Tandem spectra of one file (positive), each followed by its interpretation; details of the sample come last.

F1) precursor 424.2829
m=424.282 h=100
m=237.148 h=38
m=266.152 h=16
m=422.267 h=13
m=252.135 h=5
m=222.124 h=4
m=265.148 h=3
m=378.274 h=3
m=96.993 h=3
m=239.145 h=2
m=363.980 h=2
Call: Not annotated. Observed at 3.0 min.

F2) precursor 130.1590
m=130.159 h=100 [C8H20N+ precursor]
m=88.112 h=24 [C5H14N+ loss of C3H6]
m=71.065 h=5
m=88.054 h=1
m=72.045 h=1
Call: Ion formula C8H20N+; adduct and structure open. Estimated probability 1.00. Observed at 3.0 min.

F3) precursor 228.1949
m=228.194 h=100 [C13H26NO2+ precursor]
m=175.147 h=65 [C13H19+ loss of 2 H2O + NH3]
m=95.085 h=36 [C7H11+]
m=211.169 h=34 [C13H23O2+ loss of NH3]
m=193.158 h=32 [C13H21O+ loss of H2O + NH3]
m=67.056 h=22
m=81.070 h=20 [C6H9+]
m=109.101 h=20 [C8H13+]
m=83.087 h=15
m=55.057 h=12
m=133.100 h=10 [C10H13+ loss of C3H13NO2]
m=69.070 h=8 [C5H9+]
m=210.185 h=7 [C13H24NO+ loss of H2O]
m=97.101 h=7 [C7H13+]
m=119.085 h=7 [C9H11+]
m=123.119 h=6
m=149.060 h=6
m=149.128 h=6
m=151.149 h=6
m=97.065 h=5 [C6H9O+]
m=147.115 h=5
m=93.069 h=5 [C7H9+]
m=91.055 h=4
m=79.056 h=4
m=186.991 h=4
m=137.093 h=4
m=57.072 h=4
m=169.965 h=4
m=55.066 h=3
m=151.112 h=3 [C10H15O+ loss of C3H11NO]
m=123.081 h=3 [C8H11O+]
Call: Ion formula C13H26NO2+; adduct and structure open. Estimated probability 1.00. Observed at 3.0 min.

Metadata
Organism or sample type: Homo sapiens
Method: QTOF positive mode
Medium: delipidated serum DMEM
Genotype: non-target control
Dose: 200 uM
Material: cells
Time: 24 h
Strain: Huh7 Lok cell line
Treatment: oleic acid
Study: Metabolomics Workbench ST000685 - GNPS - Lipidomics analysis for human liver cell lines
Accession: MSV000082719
